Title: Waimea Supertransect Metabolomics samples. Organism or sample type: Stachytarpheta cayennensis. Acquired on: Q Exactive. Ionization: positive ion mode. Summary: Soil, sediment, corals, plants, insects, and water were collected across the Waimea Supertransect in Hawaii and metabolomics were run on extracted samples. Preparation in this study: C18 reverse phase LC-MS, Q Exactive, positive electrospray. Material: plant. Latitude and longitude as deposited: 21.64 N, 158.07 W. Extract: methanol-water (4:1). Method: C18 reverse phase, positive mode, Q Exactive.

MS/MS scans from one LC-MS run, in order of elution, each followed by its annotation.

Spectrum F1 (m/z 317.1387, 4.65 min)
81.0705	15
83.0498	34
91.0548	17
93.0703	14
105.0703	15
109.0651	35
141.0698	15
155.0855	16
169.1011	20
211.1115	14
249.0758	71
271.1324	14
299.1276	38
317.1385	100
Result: The ion is C18H21O5+. Confidence 0.99.
Peaks:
317.1385 = C18H21O5+ (precursor)
299.1276 = C18H19O4+ loss of H2O
271.1324 = C17H19O3+ loss of CH2O2
249.0758 = C13H13O5+ loss of C5H8
211.1115 = C15H15O+
169.1011 = C13H13+
155.0855 = C12H11+
141.0698 = C11H9+
109.0651 = C7H9O+
105.0703 = C8H9+
93.0703 = C7H9+
91.0548 = C7H7+
83.0498 = C5H7O+
81.0705 = C6H9+

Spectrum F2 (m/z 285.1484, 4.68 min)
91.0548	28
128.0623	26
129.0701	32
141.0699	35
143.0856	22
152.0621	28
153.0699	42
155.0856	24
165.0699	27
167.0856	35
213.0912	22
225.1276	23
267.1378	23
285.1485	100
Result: The ion is C18H21O3+. Confidence 0.97.
Peaks:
285.1485 = C18H21O3+ (precursor)
267.1378 = C18H19O2+ loss of H2O
225.1276 = C16H17O+ loss of C2H4O2
213.0912 = C14H13O2+ loss of C4H8O
167.0856 = C13H11+
165.0699 = C13H9+
155.0856 = C12H11+
153.0699 = C12H9+
152.0621 = C12H8+•
143.0856 = C11H11+
141.0699 = C11H9+
129.0701 = C10H9+
128.0623 = C10H8+•
91.0548 = C7H7+

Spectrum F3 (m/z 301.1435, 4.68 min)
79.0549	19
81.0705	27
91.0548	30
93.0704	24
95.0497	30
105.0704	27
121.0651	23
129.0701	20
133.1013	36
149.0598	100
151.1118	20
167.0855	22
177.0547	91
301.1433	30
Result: The ion is C18H21O4+. Confidence 0.97.
Peaks:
301.1433 = C18H21O4+ (precursor)
177.0547 = C10H9O3+
167.0855 = C13H11+
151.1118 = C10H15O+
149.0598 = C9H9O2+
133.1013 = C10H13+
129.0701 = C10H9+
121.0651 = C8H9O+
105.0704 = C8H9+
95.0497 = C6H7O+
93.0704 = C7H9+
91.0548 = C7H7+
81.0705 = C6H9+
79.0549 = C6H7+

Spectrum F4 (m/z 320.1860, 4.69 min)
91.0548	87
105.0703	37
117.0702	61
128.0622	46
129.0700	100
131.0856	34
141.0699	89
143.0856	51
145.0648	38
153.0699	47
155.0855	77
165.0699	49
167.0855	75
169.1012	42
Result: Tentative composition C18H26NO4+. Confidence 0.50.
Peaks:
169.1012 = C13H13+
167.0855 = C13H11+
165.0699 = C13H9+
155.0855 = C12H11+
153.0699 = C12H9+
145.0648 = C10H9O+
143.0856 = C11H11+
141.0699 = C11H9+
131.0856 = C10H11+
129.0700 = C10H9+
128.0622 = C10H8+•
117.0702 = C9H9+
105.0703 = C8H9+
91.0548 = C7H7+

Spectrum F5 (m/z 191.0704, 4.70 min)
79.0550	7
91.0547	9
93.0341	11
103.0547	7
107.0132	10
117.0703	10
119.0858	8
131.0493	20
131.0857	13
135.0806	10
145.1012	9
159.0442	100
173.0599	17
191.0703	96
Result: The ion is C11H11O3+. Confidence 0.99.
Peaks:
191.0703 = C11H11O3+ (precursor)
173.0599 = C11H9O2+ loss of H2O
159.0442 = C10H7O2+ loss of CH4O
135.0806 = C9H11O+ loss of C2O2
131.0493 = C9H7O+ loss of C2H4O2
119.0858 = C9H11+ loss of C2O3
117.0703 = C9H9+ loss of C2H2O3
103.0547 = C8H7+ loss of C3H4O3
93.0341 = C6H5O+ loss of C5H6O2
91.0547 = C7H7+
79.0550 = C6H7+

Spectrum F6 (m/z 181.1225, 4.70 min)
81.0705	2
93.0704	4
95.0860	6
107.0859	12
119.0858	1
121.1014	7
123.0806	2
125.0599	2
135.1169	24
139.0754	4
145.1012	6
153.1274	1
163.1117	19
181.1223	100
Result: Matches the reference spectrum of Dihydroactinidiolide. Formula C11H16O2, ion [M+H]+, structure CC1(C)CCCC2(C)OC(=O)C=C12.
Peaks:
181.1223 = C11H17O2+ (precursor)
163.1117 = C11H15O+ loss of H2O
153.1274 = C10H17O+ loss of CO
145.1012 = C11H13+ loss of 2 H2O
139.0754 = C8H11O2+ loss of C3H6
135.1169 = C10H15+ loss of CH2O2
125.0599 = C7H9O2+ loss of C4H8
123.0806 = C8H11O+ loss of C3H6O
121.1014 = C9H13+ loss of C2H4O2
119.0858 = C9H11+ loss of C2H6O2
107.0859 = C8H11+ loss of C3H6O2
95.0860 = C7H11+ loss of C4H6O2
93.0704 = C7H9+ loss of C4H8O2
81.0705 = C6H9+

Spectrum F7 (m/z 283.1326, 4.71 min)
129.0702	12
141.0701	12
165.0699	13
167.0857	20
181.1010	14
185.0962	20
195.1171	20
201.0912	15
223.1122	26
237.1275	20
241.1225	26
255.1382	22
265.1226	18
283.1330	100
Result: The ion is C18H19O3+. Confidence 0.99.
Peaks:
283.1330 = C18H19O3+ (precursor)
265.1226 = C18H17O2+ loss of H2O
255.1382 = C17H19O2+ loss of CO
241.1225 = C16H17O2+ loss of C2H2O
237.1275 = C17H17O+ loss of CH2O2
223.1122 = C16H15O+ loss of C2H4O2
201.0912 = C13H13O2+ loss of C5H6O
195.1171 = C15H15+ loss of C3H4O3
185.0962 = C13H13O+ loss of C5H6O2
181.1010 = C14H13+
167.0857 = C13H11+
165.0699 = C13H9+
141.0701 = C11H9+
129.0702 = C10H9+

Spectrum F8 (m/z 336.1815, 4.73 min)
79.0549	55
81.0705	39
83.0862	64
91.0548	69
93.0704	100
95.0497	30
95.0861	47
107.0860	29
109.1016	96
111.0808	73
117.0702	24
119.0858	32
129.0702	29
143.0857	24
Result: Ion C18H26NO5+, likely [M+NH4]+ of C18H22O5; structure open. Confidence 0.94.
Peaks:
143.0857 = C11H11+
129.0702 = C10H9+
119.0858 = C9H11+
117.0702 = C9H9+
111.0808 = C7H11O+
109.1016 = C8H13+
107.0860 = C8H11+
95.0861 = C7H11+
95.0497 = C6H7O+
93.0704 = C7H9+
91.0548 = C7H7+
83.0862 = C6H11+
81.0705 = C6H9+
79.0549 = C6H7+

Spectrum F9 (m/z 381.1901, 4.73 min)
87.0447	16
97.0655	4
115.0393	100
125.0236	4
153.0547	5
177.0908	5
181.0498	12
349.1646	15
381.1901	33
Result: Tentative composition C20H29O7+. This ion alone may not settle the call. Confidence 0.74.
Peaks:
381.1901 = C20H29O7+ (precursor)
349.1646 = C19H25O6+ loss of CH4O
181.0498 = C9H9O4+
177.0908 = C11H13O2+
153.0547 = C8H9O3+
125.0236 = C6H5O3+
115.0393 = C5H7O3+
97.0655 = C6H9O+
87.0447 = C4H7O2+

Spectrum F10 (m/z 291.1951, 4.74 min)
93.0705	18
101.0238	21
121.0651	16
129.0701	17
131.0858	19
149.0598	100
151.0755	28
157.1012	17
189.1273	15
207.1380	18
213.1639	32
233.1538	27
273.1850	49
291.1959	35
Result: The ion is C18H27O3+. Confidence 1.00.
Peaks:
291.1959 = C18H27O3+ (precursor)
273.1850 = C18H25O2+ loss of H2O
233.1538 = C15H21O2+ loss of C3H6O
213.1639 = C16H21+ loss of C2H6O3
207.1380 = C13H19O2+ loss of C5H8O
189.1273 = C13H17O+
157.1012 = C12H13+
151.0755 = C9H11O2+
149.0598 = C9H9O2+
131.0858 = C10H11+
129.0701 = C10H9+
121.0651 = C8H9O+
101.0238 = C4H5O3+
93.0705 = C7H9+

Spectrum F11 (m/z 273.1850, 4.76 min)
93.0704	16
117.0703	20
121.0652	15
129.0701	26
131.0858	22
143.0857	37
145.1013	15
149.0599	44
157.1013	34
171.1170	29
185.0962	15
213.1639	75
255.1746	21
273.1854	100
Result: The ion is C18H25O2+. Confidence 0.99.
Peaks:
273.1854 = C18H25O2+ (precursor)
255.1746 = C18H23O+ loss of H2O
213.1639 = C16H21+ loss of C2H4O2
185.0962 = C13H13O+ loss of C5H12O
171.1170 = C13H15+
157.1013 = C12H13+
149.0599 = C9H9O2+
145.1013 = C11H13+
143.0857 = C11H11+
131.0858 = C10H11+
129.0701 = C10H9+
121.0652 = C8H9O+
117.0703 = C9H9+
93.0704 = C7H9+

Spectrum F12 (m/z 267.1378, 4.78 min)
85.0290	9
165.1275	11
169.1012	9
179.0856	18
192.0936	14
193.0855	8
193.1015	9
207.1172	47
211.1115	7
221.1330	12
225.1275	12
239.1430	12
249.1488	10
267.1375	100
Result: The ion is C18H19O2+. Confidence 0.99.
Peaks:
267.1375 = C18H19O2+ (precursor)
239.1430 = C17H19O+ loss of CO
225.1275 = C16H17O+ loss of C2H2O
221.1330 = C17H17+ loss of CH2O2
211.1115 = C15H15O+ loss of C3H4O
207.1172 = C16H15+ loss of C2H4O2
193.1015 = C15H13+ loss of C3H6O2
192.0936 = C15H12+•
179.0856 = C14H11+ loss of C4H8O2
169.1012 = C13H13+ loss of C5H6O2
85.0290 = C4H5O2+
